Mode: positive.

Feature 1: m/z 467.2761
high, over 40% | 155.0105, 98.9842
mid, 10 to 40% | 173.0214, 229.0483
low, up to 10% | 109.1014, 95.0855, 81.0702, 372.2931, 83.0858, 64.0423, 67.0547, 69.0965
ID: Ion C22H44O8P+, likely [M+H]+ of C22H43O8P; structure open. Confidence 0.94. tR 6.1 min.
Assigned peaks: 81.0702 C6H9+; 95.0855 C7H11+; 98.9842 H4O4P+; 109.1014 C8H13+; 155.0105 C3H8O5P+; 173.0214 C3H10O6P+

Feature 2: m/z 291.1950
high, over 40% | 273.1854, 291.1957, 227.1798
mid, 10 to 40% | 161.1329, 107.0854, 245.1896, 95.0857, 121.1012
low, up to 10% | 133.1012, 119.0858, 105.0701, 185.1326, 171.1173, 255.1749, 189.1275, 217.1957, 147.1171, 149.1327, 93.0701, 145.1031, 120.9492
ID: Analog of Haageanolide (C=C1C(=O)OC2C=C(C)CCC=C(C)C(O)CC12); mass difference +42.0470, +C3H6. That gives C18H26O3 ([M+H]+). Treat the relationship as a lead only. tR 5.0 min.
Assigned peaks: 93.0701 C7H9+; 95.0857 C7H11+; 105.0701 C8H9+; 107.0854 C8H11+; 119.0858 C9H11+; 121.1012 C9H13+; 133.1012 C10H13+; 147.1171 C11H15+; 149.1327 C11H17+; 161.1329 C12H17+; 185.1326 C14H17+; 189.1275 C13H17O+; 217.1957 C16H25+; 227.1798 C17H23+; 245.1896 C17H25O+; 255.1749 C18H23O+; 273.1854 C18H25O2+; 291.1957 precursor

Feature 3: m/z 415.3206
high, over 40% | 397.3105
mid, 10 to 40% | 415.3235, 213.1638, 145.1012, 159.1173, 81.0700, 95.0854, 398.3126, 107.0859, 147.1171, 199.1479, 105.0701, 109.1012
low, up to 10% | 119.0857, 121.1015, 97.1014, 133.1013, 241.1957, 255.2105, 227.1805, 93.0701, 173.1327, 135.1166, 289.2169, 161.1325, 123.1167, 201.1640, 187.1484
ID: The ion is C27H43O3+. Class: Steroids and steroid derivatives. Confidence 1.00. tR 5.0 min.
Assigned peaks: 81.0700 C6H9+; 93.0701 C7H9+; 95.0854 C7H11+; 97.1014 C7H13+; 105.0701 C8H9+; 107.0859 C8H11+; 109.1012 C8H13+; 119.0857 C9H11+; 121.1015 C9H13+; 123.1167 C9H15+; 133.1013 C10H13+; 135.1166 C10H15+; 145.1012 C11H13+; 147.1171 C11H15+; 159.1173 C12H15+; 161.1325 C12H17+; 173.1327 C13H17+; 199.1479 C15H19+; 213.1638 C16H21+; 241.1957 C18H25+; 255.2105 C19H27+; 289.2169 C19H29O2+; 397.3105 C27H41O2+; 415.3235 precursor

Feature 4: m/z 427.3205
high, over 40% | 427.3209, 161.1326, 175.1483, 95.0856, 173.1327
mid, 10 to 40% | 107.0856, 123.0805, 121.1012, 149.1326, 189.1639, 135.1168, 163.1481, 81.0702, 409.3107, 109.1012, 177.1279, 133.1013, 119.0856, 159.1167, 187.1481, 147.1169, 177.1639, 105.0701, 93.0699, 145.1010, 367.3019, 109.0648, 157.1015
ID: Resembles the [M+H-2H2O]+ spectrum of Obeticholic acid (CCC1C(O)C2C3CCC(C(C)CCC(=O)O)C3(C)CCC2C2(C)CCC(O)CC12, m/z 385.3101); the precursor differs by +C2H2O. Ion formula C28H43O3+. Likely change: an acetyl group added. The link is tentative. tR 5.0 min.
Assigned peaks: 81.0702 C6H9+; 93.0699 C7H9+; 95.0856 C7H11+; 105.0701 C8H9+; 107.0856 C8H11+; 109.0648 C7H9O+; 109.1012 C8H13+; 119.0856 C9H11+; 121.1012 C9H13+; 123.0805 C8H11O+; 133.1013 C10H13+; 135.1168 C10H15+; 145.1010 C11H13+; 147.1169 C11H15+; 149.1326 C11H17+; 159.1167 C12H15+; 161.1326 C12H17+; 163.1481 C12H19+; 173.1327 C13H17+; 175.1483 C13H19+; 177.1279 C12H17O+; 177.1639 C13H21+; 187.1481 C14H19+; 189.1639 C14H21+; 427.3209 precursor

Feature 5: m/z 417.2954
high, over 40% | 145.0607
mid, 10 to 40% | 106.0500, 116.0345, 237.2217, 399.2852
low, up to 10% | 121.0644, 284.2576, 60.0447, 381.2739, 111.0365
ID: Ion C21H41N2O6+, likely [M+H]+ of C21H40N2O6; structure open. Confidence 0.94. tR 6.0 min.
Assigned peaks: 60.0447 C2H6NO+; 106.0500 C3H8NO3+; 116.0345 C4H6NO3+; 121.0644 C8H9O+; 145.0607 C5H9N2O3+; 237.2217 C16H29O+; 284.2576 C17H34NO2+; 381.2739 C21H37N2O4+; 399.2852 C21H39N2O5+
Possible structures for C21H40N2O6 [M+H]+ (probability): CCCCCCCCCCCCCC(O)CC(=O)NCC(=O)NC(CO)C(=O)O (in silico) (14%); CC(C)CCCCCCCCCCC(O)CC(=O)NCC(=O)NC(CO)C(=O)O (in silico) (6%); not listed (80%)

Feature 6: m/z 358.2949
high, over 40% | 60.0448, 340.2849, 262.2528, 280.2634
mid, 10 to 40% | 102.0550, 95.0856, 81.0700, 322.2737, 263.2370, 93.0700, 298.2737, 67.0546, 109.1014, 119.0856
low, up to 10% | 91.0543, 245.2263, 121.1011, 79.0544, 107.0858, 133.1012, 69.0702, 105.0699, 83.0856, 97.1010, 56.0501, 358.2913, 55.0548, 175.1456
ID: The ion is C20H40NO4+. Confidence 1.00. tR 6.1 min.
Assigned peaks: 55.0548 C4H7+; 56.0501 C3H6N+; 60.0448 C2H6NO+; 67.0546 C5H7+; 69.0702 C5H9+; 79.0544 C6H7+; 81.0700 C6H9+; 83.0856 C6H11+; 91.0543 C7H7+; 93.0700 C7H9+; 95.0856 C7H11+; 97.1010 C7H13+; 102.0550 C4H8NO2+; 105.0699 C8H9+; 107.0858 C8H11+; 109.1014 C8H13+; 119.0856 C9H11+; 121.1011 C9H13+; 133.1012 C10H13+; 245.2263 C18H29+; 262.2528 C18H32N+; 263.2370 C18H31O+; 280.2634 C18H34NO+; 298.2737 C18H36NO2+; 322.2737 C20H36NO2+; 340.2849 C20H38NO3+; 358.2913 precursor

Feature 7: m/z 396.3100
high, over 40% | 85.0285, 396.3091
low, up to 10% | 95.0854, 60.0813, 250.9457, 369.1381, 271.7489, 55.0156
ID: The ion is C23H42NO4+. Class: Fatty Acyls. Confidence 1.00. tR 5.9 min.
Assigned peaks: 60.0813 C3H10N+; 85.0285 C4H5O2+; 95.0854 C7H11+; 396.3091 precursor

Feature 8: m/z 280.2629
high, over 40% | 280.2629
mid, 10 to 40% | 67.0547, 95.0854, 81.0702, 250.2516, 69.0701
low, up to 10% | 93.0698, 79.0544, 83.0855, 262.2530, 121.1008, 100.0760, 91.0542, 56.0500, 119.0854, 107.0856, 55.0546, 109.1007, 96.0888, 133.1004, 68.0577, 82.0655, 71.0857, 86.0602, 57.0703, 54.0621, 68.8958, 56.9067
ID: The ion is C18H34NO+. Confidence 0.99. tR 5.6 min.
Assigned peaks: 55.0546 C4H7+; 56.0500 C3H6N+; 57.0703 C4H9+; 67.0547 C5H7+; 69.0701 C5H9+; 71.0857 C5H11+; 79.0544 C6H7+; 81.0702 C6H9+; 82.0655 C5H8N+; 83.0855 C6H11+; 86.0602 C4H8NO+; 91.0542 C7H7+; 93.0698 C7H9+; 95.0854 C7H11+; 100.0760 C5H10NO+; 107.0856 C8H11+; 109.1007 C8H13+; 119.0854 C9H11+; 121.1008 C9H13+; 133.1004 C10H13+; 262.2530 C18H32N+; 280.2629 precursor

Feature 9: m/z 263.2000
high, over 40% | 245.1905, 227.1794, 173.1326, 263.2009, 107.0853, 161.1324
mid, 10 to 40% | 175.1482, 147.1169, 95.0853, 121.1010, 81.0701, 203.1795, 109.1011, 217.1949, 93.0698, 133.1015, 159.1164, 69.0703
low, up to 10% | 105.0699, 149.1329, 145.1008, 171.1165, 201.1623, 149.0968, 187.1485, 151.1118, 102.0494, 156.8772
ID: The ion is C17H27O2+. Confidence 1.00. tR 6.1 min.
Assigned peaks: 69.0703 C5H9+; 81.0701 C6H9+; 93.0698 C7H9+; 95.0853 C7H11+; 105.0699 C8H9+; 107.0853 C8H11+; 109.1011 C8H13+; 121.1010 C9H13+; 133.1015 C10H13+; 145.1008 C11H13+; 147.1169 C11H15+; 149.0968 C10H13O+; 149.1329 C11H17+; 151.1118 C10H15O+; 159.1164 C12H15+; 161.1324 C12H17+; 173.1326 C13H17+; 175.1482 C13H19+; 187.1485 C14H19+; 203.1795 C15H23+; 217.1949 C16H25+; 227.1794 C17H23+; 245.1905 C17H25O+; 263.2009 precursor

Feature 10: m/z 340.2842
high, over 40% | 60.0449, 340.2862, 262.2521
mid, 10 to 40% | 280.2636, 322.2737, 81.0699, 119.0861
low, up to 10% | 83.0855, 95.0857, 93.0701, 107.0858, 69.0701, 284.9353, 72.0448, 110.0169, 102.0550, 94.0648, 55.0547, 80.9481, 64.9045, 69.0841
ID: The ion is C20H38NO3+. Confidence 1.00. tR 6.1 min.
Assigned peaks: 55.0547 C4H7+; 60.0449 C2H6NO+; 69.0701 C5H9+; 72.0448 C3H6NO+; 81.0699 C6H9+; 83.0855 C6H11+; 93.0701 C7H9+; 94.0648 C6H8N+; 95.0857 C7H11+; 102.0550 C4H8NO2+; 107.0858 C8H11+; 119.0861 C9H11+; 262.2521 C18H32N+; 280.2636 C18H34NO+; 322.2737 C20H36NO2+; 340.2862 precursor

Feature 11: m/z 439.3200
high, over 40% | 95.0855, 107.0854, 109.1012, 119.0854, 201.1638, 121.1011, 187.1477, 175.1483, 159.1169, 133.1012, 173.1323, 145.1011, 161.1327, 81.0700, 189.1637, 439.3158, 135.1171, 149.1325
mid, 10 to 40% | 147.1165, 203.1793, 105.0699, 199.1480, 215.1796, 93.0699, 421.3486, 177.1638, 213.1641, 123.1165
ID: The ion is C29H43O3+. Confidence 0.99. tR 5.1 min.
Assigned peaks: 81.0700 C6H9+; 93.0699 C7H9+; 95.0855 C7H11+; 105.0699 C8H9+; 107.0854 C8H11+; 109.1012 C8H13+; 119.0854 C9H11+; 121.1011 C9H13+; 123.1165 C9H15+; 133.1012 C10H13+; 135.1171 C10H15+; 145.1011 C11H13+; 147.1165 C11H15+; 149.1325 C11H17+; 159.1169 C12H15+; 161.1327 C12H17+; 173.1323 C13H17+; 175.1483 C13H19+; 177.1638 C13H21+; 187.1477 C14H19+; 189.1637 C14H21+; 199.1480 C15H19+; 201.1638 C15H21+; 203.1793 C15H23+; 213.1641 C16H21+; 215.1796 C16H23+; 439.3158 precursor

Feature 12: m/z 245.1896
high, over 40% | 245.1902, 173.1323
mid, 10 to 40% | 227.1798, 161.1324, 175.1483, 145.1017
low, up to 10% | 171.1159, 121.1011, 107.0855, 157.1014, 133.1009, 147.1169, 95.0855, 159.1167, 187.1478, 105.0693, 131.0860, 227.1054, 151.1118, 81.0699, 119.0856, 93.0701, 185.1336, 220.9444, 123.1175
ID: The ion is C17H25O+. Confidence 0.99. Possibly an in-source product of scan 9. tR 6.2 min.
Assigned peaks: 81.0699 C6H9+; 93.0701 C7H9+; 95.0855 C7H11+; 105.0693 C8H9+; 107.0855 C8H11+; 119.0856 C9H11+; 121.1011 C9H13+; 123.1175 C9H15+; 131.0860 C10H11+; 133.1009 C10H13+; 145.1017 C11H13+; 147.1169 C11H15+; 151.1118 C10H15O+; 157.1014 C12H13+; 159.1167 C12H15+; 161.1324 C12H17+; 173.1323 C13H17+; 175.1483 C13H19+; 187.1478 C14H19+; 227.1798 C17H23+; 245.1902 precursor

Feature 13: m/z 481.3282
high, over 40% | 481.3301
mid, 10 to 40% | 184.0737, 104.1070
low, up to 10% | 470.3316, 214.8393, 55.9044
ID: No annotation. tR 5.9 min.

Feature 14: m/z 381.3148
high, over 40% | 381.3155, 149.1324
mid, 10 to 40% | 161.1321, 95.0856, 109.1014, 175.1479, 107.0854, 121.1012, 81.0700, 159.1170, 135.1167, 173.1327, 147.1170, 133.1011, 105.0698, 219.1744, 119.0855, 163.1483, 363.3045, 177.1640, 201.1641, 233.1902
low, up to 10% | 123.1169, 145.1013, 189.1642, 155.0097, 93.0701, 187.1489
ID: The ion is C27H41O+. Confidence 0.99. tR 6.1 min.
Assigned peaks: 81.0700 C6H9+; 93.0701 C7H9+; 95.0856 C7H11+; 105.0698 C8H9+; 107.0854 C8H11+; 109.1014 C8H13+; 119.0855 C9H11+; 121.1012 C9H13+; 123.1169 C9H15+; 133.1011 C10H13+; 135.1167 C10H15+; 145.1013 C11H13+; 147.1170 C11H15+; 149.1324 C11H17+; 159.1170 C12H15+; 161.1321 C12H17+; 163.1483 C12H19+; 173.1327 C13H17+; 175.1479 C13H19+; 177.1640 C13H21+; 187.1489 C14H19+; 189.1642 C14H21+; 201.1641 C15H21+; 219.1744 C15H23O+; 233.1902 C16H25O+; 363.3045 C27H39+; 381.3155 precursor

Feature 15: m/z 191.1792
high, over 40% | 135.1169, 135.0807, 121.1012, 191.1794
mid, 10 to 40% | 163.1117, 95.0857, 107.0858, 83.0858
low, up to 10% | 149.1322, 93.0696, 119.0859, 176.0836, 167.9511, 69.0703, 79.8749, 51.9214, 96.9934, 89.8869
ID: The ion is C14H23+. Confidence 1.00. tR 5.5 min.
Assigned peaks: 69.0703 C5H9+; 83.0858 C6H11+; 93.0696 C7H9+; 95.0857 C7H11+; 107.0858 C8H11+; 119.0859 C9H11+; 121.1012 C9H13+; 135.1169 C10H15+; 149.1322 C11H17+; 191.1794 precursor
Possible structures for C14H24O [M+H-H2O]+ (probability): C=C(C)CC1(O)C2(C)CCC(C2)C1(C)C (8%); 2-methyl-4-(2,6,6-trimethylcyclohexen-1-yl)but-3-en-2-ol, CC1=C(C=CC(C)(C)O)C(C)(C)CCC1 (6%); 3,7-dimethyldodeca-1,6,10-trien-3-ol, C=CC(C)(O)CCC=C(C)CCC=CC (3%); not listed (83%)

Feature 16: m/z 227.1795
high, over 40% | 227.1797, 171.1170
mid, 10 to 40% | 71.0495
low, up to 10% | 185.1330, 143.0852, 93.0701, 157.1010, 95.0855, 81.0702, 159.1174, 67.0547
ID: The ion is C17H23+. Confidence 0.99. tR 5.0 min.
Assigned peaks: 67.0547 C5H7+; 81.0702 C6H9+; 93.0701 C7H9+; 95.0855 C7H11+; 143.0852 C11H11+; 157.1010 C12H13+; 159.1174 C12H15+; 171.1170 C13H15+; 185.1330 C14H17+; 227.1797 precursor
Possible structures for C17H24O [M+H-H2O]+ (probability): heptadeca-1,9-dien-11,13-diyn-8-ol, C=CCCCCCC(O)C=CC#CC#CCCC (7%); Cc1ccc2c(c1)CCC(C)(O)CCC1(C)CC21 (7%); not listed (86%)

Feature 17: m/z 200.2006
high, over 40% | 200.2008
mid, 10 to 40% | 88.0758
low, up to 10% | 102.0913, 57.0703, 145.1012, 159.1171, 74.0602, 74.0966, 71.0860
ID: Ion C12H26NO+, likely [M+H]+ of C12H25NO; structure open. Class: Fatty Acyls. Confidence 0.99. tR 6.0 min.
Assigned peaks: 57.0703 C4H9+; 71.0860 C5H11+; 74.0602 C3H8NO+; 74.0966 C4H12N+; 88.0758 C4H10NO+; 102.0913 C5H12NO+; 200.2008 precursor
Possible structures for C12H25NO [M+H]+ (probability): Dodecanamide, CCCCCCCCCCCC(N)=O (38%); N,N-Dimethyldecanamide, CCCCCCCCCC(=O)N(C)C (6%); not listed (56%)

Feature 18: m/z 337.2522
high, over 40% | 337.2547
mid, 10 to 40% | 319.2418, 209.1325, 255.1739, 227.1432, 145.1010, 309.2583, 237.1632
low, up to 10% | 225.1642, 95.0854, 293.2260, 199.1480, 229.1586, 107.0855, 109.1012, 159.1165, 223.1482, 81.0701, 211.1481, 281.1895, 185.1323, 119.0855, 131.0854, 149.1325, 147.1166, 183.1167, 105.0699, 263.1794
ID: Unassigned. tR 5.4 min.

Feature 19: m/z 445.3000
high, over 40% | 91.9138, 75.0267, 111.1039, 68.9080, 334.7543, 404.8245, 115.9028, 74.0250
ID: No annotation. tR 4.8 min.

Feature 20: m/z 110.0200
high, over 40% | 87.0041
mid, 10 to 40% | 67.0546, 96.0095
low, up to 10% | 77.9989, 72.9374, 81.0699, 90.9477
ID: Not annotated. tR 5.9 min.

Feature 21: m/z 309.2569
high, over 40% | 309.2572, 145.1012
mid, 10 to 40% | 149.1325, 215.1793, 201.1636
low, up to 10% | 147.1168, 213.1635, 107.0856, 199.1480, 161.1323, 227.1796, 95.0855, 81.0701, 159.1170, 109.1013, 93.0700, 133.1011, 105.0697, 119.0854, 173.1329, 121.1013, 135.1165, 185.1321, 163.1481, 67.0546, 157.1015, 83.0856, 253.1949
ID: The ion is C23H33+. Possibly formed in the source. Confidence 0.97. tR 5.4 min.
Assigned peaks: 81.0701 C6H9+; 93.0700 C7H9+; 95.0855 C7H11+; 105.0697 C8H9+; 107.0856 C8H11+; 109.1013 C8H13+; 119.0854 C9H11+; 121.1013 C9H13+; 133.1011 C10H13+; 135.1165 C10H15+; 145.1012 C11H13+; 147.1168 C11H15+; 149.1325 C11H17+; 159.1170 C12H15+; 161.1323 C12H17+; 173.1329 C13H17+; 199.1480 C15H19+; 201.1636 C15H21+; 213.1635 C16H21+; 215.1793 C16H23+; 227.1796 C17H23+; 309.2572 precursor

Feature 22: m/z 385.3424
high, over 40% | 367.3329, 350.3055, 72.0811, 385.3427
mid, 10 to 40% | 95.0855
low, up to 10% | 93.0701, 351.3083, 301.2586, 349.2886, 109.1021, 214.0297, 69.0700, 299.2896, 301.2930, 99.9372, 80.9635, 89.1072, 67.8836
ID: Ion C22H45N2O3+, likely [M+H]+ of C22H44N2O3; structure open. Confidence 0.94. tR 4.9 min.
Assigned peaks: 69.0700 C5H9+; 72.0811 C4H10N+; 89.1072 C4H13N2+; 93.0701 C7H9+; 95.0855 C7H11+; 109.1021 C8H13+; 350.3055 C22H40NO2+; 367.3329 C22H43N2O2+; 385.3427 precursor

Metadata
Sample origin: Mus musculus
Mass spectrometer: Q Exactive
Time: day 48
Treatment: vehicle (borate-buffered saline)
Material: feces
Strain: C57BL/6N
Latitude and longitude as deposited: 40.10 N, 107.25 W
Method: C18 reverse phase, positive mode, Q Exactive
Setting: chronic disruption of rhythms
Social defeat: SD
Study: ONR Primary - Stool
Keywords: GNPS, stool, sleep, metabolomics
